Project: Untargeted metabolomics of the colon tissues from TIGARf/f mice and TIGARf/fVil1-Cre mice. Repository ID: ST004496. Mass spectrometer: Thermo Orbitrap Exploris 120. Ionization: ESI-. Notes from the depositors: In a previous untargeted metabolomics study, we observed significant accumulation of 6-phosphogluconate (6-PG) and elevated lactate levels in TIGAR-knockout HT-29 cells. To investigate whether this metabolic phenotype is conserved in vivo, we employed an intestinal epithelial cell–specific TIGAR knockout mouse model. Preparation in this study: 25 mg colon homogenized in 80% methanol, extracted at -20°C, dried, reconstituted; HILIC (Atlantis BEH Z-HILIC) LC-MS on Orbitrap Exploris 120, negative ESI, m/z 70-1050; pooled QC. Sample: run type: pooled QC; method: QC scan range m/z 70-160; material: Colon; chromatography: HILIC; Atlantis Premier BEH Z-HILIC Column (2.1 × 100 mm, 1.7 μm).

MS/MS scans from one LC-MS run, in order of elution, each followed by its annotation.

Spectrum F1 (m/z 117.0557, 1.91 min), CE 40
59.0139 (100) [C2H3O2- loss of C3H6O] 99.9260 (51) 117.0559 (33) [precursor] 90.0099 (12) 104.0924 (5)
ID: Ion formula C5H9O3-; adduct and structure open. Confidence 1.00.

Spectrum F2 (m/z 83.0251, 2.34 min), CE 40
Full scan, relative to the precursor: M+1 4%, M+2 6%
83.0251 (100) [precursor] 68.0017 (5) [C2N2O-•] 69.9932 (1) 72.0515 (1)
ID: C3H3N2O-; most likely C3H4N2O as [M-H]-. No structure assigned. Confidence 0.90.

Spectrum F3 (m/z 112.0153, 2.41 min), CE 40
68.0015 (100) [C2N2O-•] 112.0154 (94) [precursor] 69.0094 (26) [C2HN2O- loss of HNCO] 63.9438 (12)
ID: C3H2N3O2-; most likely C3H3N3O2 as [M-H]-. No structure assigned. Confidence 0.98.

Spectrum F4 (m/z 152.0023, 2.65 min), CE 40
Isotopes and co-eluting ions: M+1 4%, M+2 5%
152.0025 (100) [precursor] 79.9575 (46) 106.9812 (20) [C2H3O3S- loss of CH3NO] 80.9655 (13) [HO3S- loss of C3H5NO] 117.1421 (8)
ID: C3H6NO4S-; most likely C3H7NO4S as [M-H]-. No structure assigned. Likely class: Organic sulfonic acids and derivatives. Confidence 0.98.
Ranked candidates for C3H7NO4S [M-H]-: 19% 2-formamidoethanesulfonic acid, O=CNCCS(=O)(=O)O (in silico); 81% none of these

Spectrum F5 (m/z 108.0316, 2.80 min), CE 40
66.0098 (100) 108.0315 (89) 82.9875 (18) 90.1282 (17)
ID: C3H2N5-; most likely C3H3N5 as [M-H]-. No structure assigned. Confidence 0.92.

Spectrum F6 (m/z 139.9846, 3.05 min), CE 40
59.0139 (100) [C2H3O2- loss of H3NS2] 95.9346 (41) 139.9848 (32) [precursor] 112.0515 (6) 76.0226 (4) 125.1209 (4)
ID: C2H6NO2S2-; most likely C2H7NO2S2 as [M-H]-. No structure assigned. Confidence 0.99.
Ranked candidates for C2H7NO2S2 [M-H]-: 48% [hydroxysulfonothioyl(methyl)amino]methane, CN(C)S(=O)(O)=S; 9% Thiotaurine, NCCS(=O)(O)=S; 43% none of these

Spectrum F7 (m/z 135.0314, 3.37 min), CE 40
66.0098 (100) 108.0317 (61) 93.0208 (47) 135.0311 (34) [precursor] 92.0256 (34) [C4H2N3- loss of HNCO] 99.9258 (11) 108.0399 (9) 65.0145 (8) [C3HN2- loss of C2H2N2O]
ID: Ion formula C5H3N4O-; adduct and structure open. Confidence 1.00.

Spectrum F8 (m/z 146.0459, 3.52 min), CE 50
61.9884 (100) 66.0098 (77) 74.0248 (30) [C2H4NO2- loss of C3H4O2] 119.0239 (18) 118.0162 (18) 92.0128 (10) 146.0475 (10) [precursor] 84.0453 (9) [C4H6NO- loss of CH2O3] 116.0343 (9) 98.0250 (6) [C4H4NO2- loss of CH4O2] 126.1495 (6) 102.0963 (6)
ID: Ion formula C5H8NO4-; adduct and structure open. Confidence 1.00.

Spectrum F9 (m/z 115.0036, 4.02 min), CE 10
87.0088 (100) [C3H3O3- loss of CO] 59.0140 (59) [C2H3O2- loss of C2O2]
ID: Ion formula C4H3O4-; adduct and structure open. May be an in-source fragment. Confidence 0.98.

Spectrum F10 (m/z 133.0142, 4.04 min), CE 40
71.0140 (100) [C3H3O2- loss of CH2O3] 115.0037 (98) [C4H3O4- loss of H2O] 133.0157 (68) [precursor] 70.0258 (43)
ID: Ion formula C4H5O5-; adduct and structure open. Confidence 1.00.

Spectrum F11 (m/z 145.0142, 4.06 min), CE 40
71.0140 (100) [C3H3O2- loss of C2H2O3] 145.0145 (95) [precursor] 115.0041 (80) [C4H3O4- loss of CH2O] 66.0099 (71) 87.0089 (54) [C3H3O3- loss of C2H2O2] 128.1174 (32)
ID: C5H5O5-; most likely C5H6O5 as [M-H]-. No structure assigned. Confidence 0.93.
Ranked candidates for C5H6O5 [M-H]-: 6% Dehydro-arabinono-1,4-lactone, O=C1OC(CO)C(O)=C1O; 4% 3-(hydroxymethyl)-1,4-dioxane-2,5-dione, O=C1COC(=O)C(CO)O1; 90% none of these

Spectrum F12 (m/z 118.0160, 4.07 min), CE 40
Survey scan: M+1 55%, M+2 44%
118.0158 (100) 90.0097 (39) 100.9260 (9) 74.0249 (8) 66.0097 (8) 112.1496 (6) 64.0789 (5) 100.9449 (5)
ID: No confident match or formula.

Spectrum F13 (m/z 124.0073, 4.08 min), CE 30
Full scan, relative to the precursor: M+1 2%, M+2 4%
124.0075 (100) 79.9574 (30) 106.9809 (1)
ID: C2H7NO3S, seen as [M-H]-; assigned to Taurine, NCCS(=O)(=O)O. Likely class: Organic sulfonic acids and derivatives. Confidence 0.97.
Ranked candidates for C2H7NO3S [M-H]-: 97% Taurine, NCCS(=O)(=O)O; 3% none of these

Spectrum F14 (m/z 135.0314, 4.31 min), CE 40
66.0098 (100) 108.0317 (49) 93.0207 (46) 135.0309 (30) [precursor] 92.0253 (23) [C4H2N3- loss of HNCO] 99.9258 (14) 75.0090 (13) 111.9858 (5)
ID: Ion formula C5H3N4O-; adduct and structure open. Confidence 1.00.

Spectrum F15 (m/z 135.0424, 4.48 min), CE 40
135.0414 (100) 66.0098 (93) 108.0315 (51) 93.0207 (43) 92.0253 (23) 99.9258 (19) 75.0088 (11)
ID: C4H3N6-; most likely C4H4N6 as [M-H]-. No structure assigned. Confidence 0.97.

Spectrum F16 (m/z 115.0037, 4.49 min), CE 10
87.0088 (100) [C3H3O3- loss of CO] 59.0138 (36) [C2H3O2- loss of C2O2] 115.0037 (26) [precursor] 71.0504 (5)
ID: C4H3O4-; most likely C4H4O4 as [M-H]-. No structure assigned. Confidence 0.96.
Ranked candidates for C4H4O4 [M-H]-: 25% Glycolide, O=C1COC(=O)CO1; 11% 2,3,4-trihydroxycyclobut-2-en-1-one, O=C1C(O)=C(O)C1O; 9% Formylpyruvate, O=CCC(=O)C(=O)O; 55% none of these

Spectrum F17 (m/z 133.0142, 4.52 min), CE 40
115.0041 (100) [C4H3O4- loss of H2O] 133.0161 (93) 71.0140 (88) [C3H3O2- loss of CH2O3]
ID: Ion formula C4H5O5-; adduct and structure open. Confidence 1.00.

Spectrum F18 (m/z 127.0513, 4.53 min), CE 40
127.0517 (100) [precursor] 109.0409 (53) [C5H5N2O- loss of H2O] 59.0139 (33) [C2H3O2- loss of C3H4N2] 67.0305 (21) [C3H3N2- loss of C2H4O2] 71.0445 (15)
ID: Ion formula C5H7N2O2-; adduct and structure open. Confidence 0.99.
